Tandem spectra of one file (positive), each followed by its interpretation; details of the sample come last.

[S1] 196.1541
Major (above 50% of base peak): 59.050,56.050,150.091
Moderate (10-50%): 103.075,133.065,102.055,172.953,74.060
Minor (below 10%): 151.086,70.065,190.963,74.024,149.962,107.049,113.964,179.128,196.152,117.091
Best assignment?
Composition C8H22NO4+; not identified further. Eluted at 0.9 min.
Annotated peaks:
59.050: C3H7O+
103.075: C5H11O2+
117.091: C6H13O2+
179.128: C8H19O4+
196.152: C8H22NO4+ (precursor)

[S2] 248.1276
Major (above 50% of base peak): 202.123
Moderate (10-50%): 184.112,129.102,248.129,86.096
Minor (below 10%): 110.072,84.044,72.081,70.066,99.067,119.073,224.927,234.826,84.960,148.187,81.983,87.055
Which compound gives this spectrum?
Likely formula C14H17NO3 ([M+H]+, ion C14H18NO3+). Eluted at 1.0 min.
Structure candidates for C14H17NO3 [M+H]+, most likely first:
0.16 3-Methyl-2-(1-oxoisoindolin-2-yl)pentanoic acid, CCC(C)C(C(=O)O)N1Cc2ccccc2C1=O
0.04 4-methyl-2-(1-oxoisoindolin-2-yl)pentanoic acid, CC(C)CC(C(=O)O)N1Cc2ccccc2C1=O
0.80 something else
Annotated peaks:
70.066: C4H8N+
72.081: C4H10N+
84.044: C4H6NO+
86.096: C5H12N+
184.112: C13H14N+
202.123: C13H16NO+
248.129: C14H18NO3+ (precursor)

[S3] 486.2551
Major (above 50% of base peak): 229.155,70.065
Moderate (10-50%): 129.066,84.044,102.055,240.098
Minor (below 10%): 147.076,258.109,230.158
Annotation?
Composition C21H36N5O8+; not identified further. Eluted at 1.3 min.
Annotated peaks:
70.065: C4H8N+
84.044: C4H6NO+
102.055: C4H8NO2+
129.066: C5H9N2O2+
147.076: C5H11N2O3+
229.155: C11H21N2O3+
240.098: C10H14N3O4+
258.109: C10H16N3O5+

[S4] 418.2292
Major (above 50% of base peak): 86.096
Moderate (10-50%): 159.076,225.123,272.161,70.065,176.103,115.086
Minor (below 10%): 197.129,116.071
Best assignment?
Likely formula C17H31N5O7 ([M+H]+, ion C17H32N5O7+). Eluted at 1.3 min.
Annotated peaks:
70.065: C4H8N+
86.096: C5H12N+
115.086: C5H11N2O+
116.071: C5H10NO2+
159.076: C6H11N2O3+
176.103: C6H14N3O3+
197.129: C10H17N2O2+
225.123: C11H17N2O3+
272.161: C12H22N3O4+

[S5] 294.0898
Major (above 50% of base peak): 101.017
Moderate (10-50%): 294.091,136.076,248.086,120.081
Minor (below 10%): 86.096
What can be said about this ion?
Likely formula C13H15N3O3S ([M+H]+, ion C13H16N3O3S+). Eluted at 1.3 min.
Structure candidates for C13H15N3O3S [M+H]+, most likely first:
0.21 NC1=NC(C(=O)NC(Cc2ccccc2)C(=O)O)CS1 (in silico)
0.79 something else
Annotated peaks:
86.096: C5H12N+
101.017: C3H5N2S+
120.081: C8H10N+
136.076: C8H10NO+
248.086: C12H14N3OS+
294.091: C13H16N3O3S+ (precursor)

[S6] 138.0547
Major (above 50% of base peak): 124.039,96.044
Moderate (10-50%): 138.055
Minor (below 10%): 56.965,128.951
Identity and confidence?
Composition C7H8NO2+; not identified further. Eluted at 1.4 min.
Annotated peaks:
96.044: C5H6NO+
124.039: C6H6NO2+
138.055: C7H8NO2+ (precursor)

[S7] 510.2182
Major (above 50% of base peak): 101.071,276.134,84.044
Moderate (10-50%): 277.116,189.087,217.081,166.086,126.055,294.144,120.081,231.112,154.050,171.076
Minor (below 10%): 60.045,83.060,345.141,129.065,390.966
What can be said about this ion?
Likely formula C22H31N5O9 ([M+H]+, ion C22H32N5O9+). Eluted at 1.4 min.
Structure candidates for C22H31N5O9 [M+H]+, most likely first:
0.17 NC(=O)CCC(NC(=O)C(CCC(=O)O)NC(=O)C(N)CO)C(=O)NC(Cc1ccccc1)C(=O)O (in silico)
0.83 something else
Annotated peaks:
60.045: C2H6NO+
83.060: C4H7N2+
84.044: C4H6NO+
101.071: C4H9N2O+
120.081: C8H10N+
126.055: C6H8NO2+
129.065: C5H9N2O2+
154.050: C7H8NO3+
166.086: C9H12NO2+
171.076: C7H11N2O3+
189.087: C7H13N2O4+
217.081: C8H13N2O5+
231.112: C13H15N2O2+
276.134: C14H18N3O3+
294.144: C14H20N3O4+
345.141: C13H21N4O7+

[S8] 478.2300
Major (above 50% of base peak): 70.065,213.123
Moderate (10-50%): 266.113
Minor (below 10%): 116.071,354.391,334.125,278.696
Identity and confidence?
Likely formula C22H31N5O7 ([M+H]+, ion C22H32N5O7+). Eluted at 1.4 min.
Structure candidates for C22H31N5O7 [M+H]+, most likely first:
0.20 O=C1CCC(C(=O)NCC(=O)N2CCCC2C(=O)N2CCCC2C(=O)N2CCCC2C(=O)O)N1 (in silico)
0.80 something else
Annotated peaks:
70.065: C4H8N+
116.071: C5H10NO2+
213.123: C10H17N2O3+
266.113: C12H16N3O4+

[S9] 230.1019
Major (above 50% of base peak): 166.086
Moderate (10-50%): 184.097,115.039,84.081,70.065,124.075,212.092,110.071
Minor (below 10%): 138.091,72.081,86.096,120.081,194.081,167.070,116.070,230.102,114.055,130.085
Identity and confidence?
Likely formula C10H15NO5 ([M+H]+, ion C10H16NO5+). Eluted at 1.4 min.
Structure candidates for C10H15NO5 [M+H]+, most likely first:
0.36 1-(4-carboxybutanoyl)pyrrolidine-2-carboxylic acid, O=C(O)CCCC(=O)N1CCCC1C(=O)O
0.64 something else
Annotated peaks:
70.065: C4H8N+
72.081: C4H10N+
84.081: C5H10N+
86.096: C5H12N+
114.055: C5H8NO2+
115.039: C5H7O3+
116.070: C5H10NO2+
120.081: C8H10N+
124.075: C7H10NO+
130.085: C6H12NO2+
138.091: C8H12NO+
166.086: C9H12NO2+
167.070: C9H11O3+
184.097: C9H14NO3+
194.081: C10H12NO3+
212.092: C10H14NO4+
230.102: C10H16NO5+ (precursor)

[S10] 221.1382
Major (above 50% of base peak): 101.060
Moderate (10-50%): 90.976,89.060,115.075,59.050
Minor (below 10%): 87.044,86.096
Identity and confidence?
Likely formula C10H20O5 ([M+H]+, ion C10H21O5+). Eluted at 1.4 min.
Structure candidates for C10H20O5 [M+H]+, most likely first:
0.07 2-[2-(2-methoxyethoxy)ethoxy]ethyl propanoate, CCC(=O)OCCOCCOCCOC
0.05 1-[2-[2-(2-methoxyethoxy)ethoxy]ethoxy]propan-2-one, COCCOCCOCCOCC(C)=O (in silico)
0.88 something else
Annotated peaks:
59.050: C3H7O+
87.044: C4H7O2+
89.060: C4H9O2+
101.060: C5H9O2+
115.075: C6H11O2+

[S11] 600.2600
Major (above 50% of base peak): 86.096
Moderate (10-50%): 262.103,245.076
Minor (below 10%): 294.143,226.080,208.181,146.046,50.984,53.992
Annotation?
Composition C24H38N7O11+; not identified further. Eluted at 1.5 min.
Annotated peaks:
86.096: C5H12N+
146.046: C6H4N5+
208.181: C12H22N3+
245.076: C7H11N5O5+•
262.103: C9H16N3O6+

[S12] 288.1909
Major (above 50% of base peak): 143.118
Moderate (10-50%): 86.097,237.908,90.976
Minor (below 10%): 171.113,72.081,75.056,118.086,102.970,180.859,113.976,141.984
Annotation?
Likely formula C13H25N3O4 ([M+H]+, ion C13H26N3O4+). Eluted at 1.5 min.
Structure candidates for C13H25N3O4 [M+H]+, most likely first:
0.23 Gly-Ile-Val, CCC(C)C(NC(=O)CN)C(=O)NC(C(=O)O)C(C)C
0.07 Gly-Leu-Val, CC(C)CC(NC(=O)CN)C(=O)NC(C(=O)O)C(C)C
0.70 something else
Annotated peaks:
72.081: C4H10N+
75.056: C2H7N2O+
86.097: C5H12N+
118.086: C5H12NO2+
143.118: C7H15N2O+
171.113: C8H15N2O2+

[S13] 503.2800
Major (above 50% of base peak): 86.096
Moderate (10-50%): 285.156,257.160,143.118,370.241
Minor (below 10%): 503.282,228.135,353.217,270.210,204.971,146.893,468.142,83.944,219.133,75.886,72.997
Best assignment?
Likely formula C21H38N6O8 ([M+H]+, ion C21H39N6O8+). Eluted at 1.6 min.
Annotated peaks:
86.096: C5H12N+
143.118: C7H15N2O+
219.133: C9H19N2O4+
257.160: C11H21N4O3+
285.156: C12H21N4O4+
503.282: C21H39N6O8+ (precursor)

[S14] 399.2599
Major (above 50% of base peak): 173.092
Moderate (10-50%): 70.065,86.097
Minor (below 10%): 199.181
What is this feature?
Likely formula C19H34N4O5 ([M+H]+, ion C19H35N4O5+). Eluted at 1.7 min.
Annotated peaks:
70.065: C4H8N+
86.097: C5H12N+
173.092: C7H13N2O3+
199.181: C11H23N2O+

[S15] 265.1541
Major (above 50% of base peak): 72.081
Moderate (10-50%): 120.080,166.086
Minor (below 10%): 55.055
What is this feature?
[M+H]+, C14H20N2O3, CC(C)C(N)C(=O)NC(Cc1ccccc1)C(=O)O, Valylphenylalanine [level 2]. Eluted at 1.8 min.
Annotated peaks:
55.055: C4H7+
72.081: C4H10N+ valine immonium
120.080: C8H10N+ phenylalanine immonium
166.086: C9H12NO2+ from *NC(Cc1ccccc1)C(=O)O

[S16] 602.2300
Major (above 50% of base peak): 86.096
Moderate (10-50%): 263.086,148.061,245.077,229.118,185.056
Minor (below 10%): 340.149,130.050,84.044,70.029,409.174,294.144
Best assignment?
Likely formula C24H35N5O13 ([M+H]+, ion C24H36N5O13+). Eluted at 2.0 min.
Annotated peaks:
70.029: C3H4NO+
84.044: C4H6NO+
86.096: C5H12N+
130.050: C5H8NO3+
148.061: C5H10NO4+
185.056: C7H9N2O4+
229.118: C10H17N2O4+
245.077: C9H13N2O6+
294.144: C14H20N3O4+
340.149: C15H22N3O6+

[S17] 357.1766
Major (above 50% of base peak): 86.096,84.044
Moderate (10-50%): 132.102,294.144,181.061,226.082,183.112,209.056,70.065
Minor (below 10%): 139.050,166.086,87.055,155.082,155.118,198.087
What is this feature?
Likely formula C15H24N4O6 ([M+H]+, ion C15H25N4O6+). Eluted at 2.0 min.
Annotated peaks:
70.065: C4H8N+
84.044: C4H6NO+
86.096: C5H12N+
87.055: C3H7N2O+
132.102: C6H14NO2+
139.050: C6H7N2O2+
155.082: C7H11N2O2+
155.118: C8H15N2O+
166.086: C9H12NO2+
181.061: C8H9N2O3+
183.112: C9H15N2O2+
198.087: C8H12N3O3+
209.056: C9H9N2O4+
226.082: C9H12N3O4+
294.144: C14H20N3O4+

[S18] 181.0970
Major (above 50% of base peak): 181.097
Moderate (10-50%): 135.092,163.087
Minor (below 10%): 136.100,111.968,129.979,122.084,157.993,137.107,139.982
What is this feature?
Composition C9H13N2O2+; not identified further. Eluted at 2.0 min.
Annotated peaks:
135.092: C8H11N2+
136.100: C8H12N2+•
137.107: C8H13N2+
163.087: C9H11N2O+
181.097: C9H13N2O2+ (precursor)

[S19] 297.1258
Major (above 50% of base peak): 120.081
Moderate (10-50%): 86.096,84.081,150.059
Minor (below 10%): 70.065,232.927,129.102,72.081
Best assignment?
H-Phe-Met-OH, CSCCC(NC(=O)C(N)Cc1ccccc1)C(=O)O or a close isomer (C14H20N2O3S, [M+H]+). Likely class: Carboxylic acids and derivatives. Eluted at 2.1 min.
Structure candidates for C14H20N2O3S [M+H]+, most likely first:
0.93 H-Phe-Met-OH, CSCCC(NC(=O)C(N)Cc1ccccc1)C(=O)O
0.07 something else
Annotated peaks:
70.065: C4H8N+
72.081: C4H10N+
84.081: C5H10N+
86.096: C5H12N+
120.081: C8H10N+
129.102: C6H13N2O+
150.059: C5H12NO2S+

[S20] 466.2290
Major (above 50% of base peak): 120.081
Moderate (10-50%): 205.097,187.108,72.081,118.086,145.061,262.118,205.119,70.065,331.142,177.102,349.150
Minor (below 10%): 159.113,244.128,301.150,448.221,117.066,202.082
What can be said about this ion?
Likely formula C21H31N5O7 ([M+H]+, ion C21H32N5O7+). Likely class: Polypeptides. Eluted at 2.1 min.
Structure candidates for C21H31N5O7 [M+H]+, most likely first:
0.20 CC(C)C(NC(=O)C(CO)NC(=O)CNC(=O)CNC(=O)C(N)Cc1ccccc1)C(=O)O (in silico)
0.04 CC(C)C(NC(=O)C(CO)NC(=O)CNC(=O)C(Cc1ccccc1)NC(=O)CN)C(=O)O
0.76 something else
Annotated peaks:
70.065: C4H8N+
72.081: C4H10N+
117.066: C4H9N2O2+
118.086: C5H12NO2+
120.081: C8H10N+
145.061: C5H9N2O3+
159.113: C7H15N2O2+
177.102: C10H13N2O+
187.108: C8H15N2O3+
202.082: C7H12N3O4+
205.097: C11H13N2O2+
205.119: C8H17N2O4+
244.128: C10H18N3O4+
262.118: C13H16N3O3+
301.150: C12H21N4O5+
349.150: C16H21N4O5+

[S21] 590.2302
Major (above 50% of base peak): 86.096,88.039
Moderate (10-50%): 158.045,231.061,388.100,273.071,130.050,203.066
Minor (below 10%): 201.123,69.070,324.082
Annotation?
Likely formula C23H35N5O13 ([M+H]+, ion C23H36N5O13+). Eluted at 2.1 min.
Structure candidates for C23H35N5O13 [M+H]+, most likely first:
0.19 CCC(C)C(NC(=O)C(CC(=O)O)NC(=O)C(CC(=O)O)NC(=O)C(CC(=O)O)NC(C)=O)C(=O)NC(C)C(=O)O (in silico)
0.81 something else
Annotated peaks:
69.070: C5H9+
86.096: C5H12N+
88.039: C3H6NO2+
130.050: C5H8NO3+
158.045: C6H8NO4+
201.123: C9H17N2O3+
203.066: C7H11N2O5+
231.061: C8H11N2O6+
273.071: C10H13N2O7+
324.082: C13H14N3O7+

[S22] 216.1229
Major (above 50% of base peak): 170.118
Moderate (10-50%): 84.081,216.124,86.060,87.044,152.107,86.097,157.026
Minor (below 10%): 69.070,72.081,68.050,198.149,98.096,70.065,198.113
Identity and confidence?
Likely formula C10H17NO4 ([M+H]+, ion C10H18NO4+). Eluted at 2.2 min.
Annotated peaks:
68.050: C4H6N+
69.070: C5H9+
70.065: C4H8N+
72.081: C4H10N+
84.081: C5H10N+
86.060: C4H8NO+
86.097: C5H12N+
87.044: C4H7O2+
98.096: C6H12N+
152.107: C9H14NO+
170.118: C9H16NO2+
198.113: C10H16NO3+
216.124: C10H18NO4+ (precursor)

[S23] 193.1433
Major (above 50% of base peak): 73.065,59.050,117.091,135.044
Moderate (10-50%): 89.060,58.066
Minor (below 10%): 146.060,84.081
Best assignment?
Likely formula C9H20O4 ([M+H]+, ion C9H21O4+). Likely class: Organooxygen compounds. Eluted at 2.2 min.
Annotated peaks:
59.050: C3H7O+
73.065: C4H9O+
89.060: C4H9O2+
117.091: C6H13O2+

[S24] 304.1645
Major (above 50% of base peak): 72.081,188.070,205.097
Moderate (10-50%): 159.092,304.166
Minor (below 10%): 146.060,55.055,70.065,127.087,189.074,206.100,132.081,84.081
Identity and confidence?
C16H21N3O3, seen as [M+H]+. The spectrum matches Val-trp, c1ccc2c(CC(NC(=O)C(N)C(C)C)C(=O)O)c[nH]c2c1 (MSI level 2). Eluted at 2.3 min.
Annotated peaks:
55.055: C4H7+
70.065: C4H8N+
72.081: C4H10N+ valine immonium
84.081: C5H10N+
127.087: C6H11N2O+
132.081: C9H10N+ from *Cc1c[nH]c2ccccc12
146.060: C9H8NO+
159.092: C10H11N2+ tryptophan immonium
188.070: C11H10NO2+ from *C(Cc1c[nH]c2ccccc12)C(=O)O
205.097: C11H13N2O2+ from *NC(Cc1c[nH]c2ccccc12)C(=O)O
304.166: C16H22N3O3+ (precursor)

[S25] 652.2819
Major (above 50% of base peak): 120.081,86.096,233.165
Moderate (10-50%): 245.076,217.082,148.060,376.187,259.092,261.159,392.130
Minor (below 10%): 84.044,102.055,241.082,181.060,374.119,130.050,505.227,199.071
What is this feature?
Likely formula C29H41N5O12 ([M+H]+, ion C29H42N5O12+). Eluted at 2.3 min.
Structure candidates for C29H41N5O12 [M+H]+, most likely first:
0.15 CCC(C)C(NC(=O)C(N)Cc1ccccc1)C(=O)NC(CC(=O)O)C(=O)NC(CCC(=O)O)C(=O)NC(CCC(=O)O)C(=O)O (in silico)
0.06 CC(C)CC(NC(=O)C(N)Cc1ccccc1)C(=O)NC(CC(=O)O)C(=O)NC(CCC(=O)O)C(=O)NC(CCC(=O)O)C(=O)O (in silico)
0.79 something else
Annotated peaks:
84.044: C4H6NO+
86.096: C5H12N+
102.055: C4H8NO2+
120.081: C8H10N+
130.050: C5H8NO3+
148.060: C5H10NO4+
181.060: C8H9N2O3+
199.071: C8H11N2O4+
217.082: C8H13N2O5+
233.165: C14H21N2O+
241.082: C10H13N2O5+
245.076: C9H13N2O6+
259.092: C10H15N2O6+
261.159: C15H21N2O2+
374.119: C14H20N3O9+
376.187: C19H26N3O5+
392.130: C14H22N3O10+
505.227: C23H37O12+

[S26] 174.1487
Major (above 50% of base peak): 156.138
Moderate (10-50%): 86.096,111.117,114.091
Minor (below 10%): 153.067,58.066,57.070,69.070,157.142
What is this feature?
Likely formula C9H19NO2 ([M+H]+, ion C9H20NO2+). Eluted at 2.3 min.
Annotated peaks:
57.070: C4H9+
58.066: C3H8N+
69.070: C5H9+
86.096: C5H12N+
111.117: C8H15+
114.091: C6H12NO+
156.138: C9H18NO+

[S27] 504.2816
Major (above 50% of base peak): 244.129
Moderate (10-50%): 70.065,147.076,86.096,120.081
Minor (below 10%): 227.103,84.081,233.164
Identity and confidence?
Composition C25H38N5O6+; not identified further. Likely class: Polypeptides. Eluted at 2.5 min.
Annotated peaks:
70.065: C4H8N+
84.081: C5H10N+
86.096: C5H12N+
120.081: C8H10N+
147.076: C5H11N2O3+
227.103: C10H15N2O4+
233.164: C14H21N2O+
244.129: C10H18N3O4+

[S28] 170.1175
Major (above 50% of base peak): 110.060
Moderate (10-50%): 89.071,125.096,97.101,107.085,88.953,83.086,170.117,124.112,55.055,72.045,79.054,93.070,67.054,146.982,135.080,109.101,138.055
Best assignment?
Composition C9H16NO2+; not identified further. Eluted at 2.5 min.
Annotated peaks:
55.055: C4H7+
67.054: C5H7+
72.045: C3H6NO+
79.054: C6H7+
83.086: C6H11+
93.070: C7H9+
97.101: C7H13+
107.085: C8H11+
109.101: C8H13+
110.060: C6H8NO+
124.112: C8H14N+
125.096: C8H13O+
135.080: C9H11O+
170.117: C9H16NO2+ (precursor)

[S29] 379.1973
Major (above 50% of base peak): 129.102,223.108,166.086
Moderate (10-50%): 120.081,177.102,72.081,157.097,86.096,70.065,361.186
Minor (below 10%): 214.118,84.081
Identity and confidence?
Likely formula C18H26N4O5 ([M+H]+, ion C18H27N4O5+). Likely class: Polypeptides. Eluted at 2.5 min.
Structure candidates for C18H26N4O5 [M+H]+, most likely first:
0.21 CC(C)C(NC(=O)CN)C(=O)NCC(=O)NC(Cc1ccccc1)C(=O)O (in silico)
0.79 something else
Annotated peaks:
70.065: C4H8N+
72.081: C4H10N+
84.081: C5H10N+
86.096: C5H12N+
120.081: C8H10N+
129.102: C6H13N2O+
157.097: C7H13N2O2+
166.086: C9H12NO2+
177.102: C10H13N2O+
214.118: C9H16N3O3+
223.108: C11H15N2O3+
361.186: C18H25N4O4+

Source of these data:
Species: Homo sapiens
Acquired on: Q Exactive
Study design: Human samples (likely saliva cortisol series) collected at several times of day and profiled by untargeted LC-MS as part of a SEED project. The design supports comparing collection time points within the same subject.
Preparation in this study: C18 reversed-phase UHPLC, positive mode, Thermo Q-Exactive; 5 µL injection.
Time: 16:00
Method: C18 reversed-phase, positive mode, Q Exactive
Study: SEED - - part 1 Jan 2018
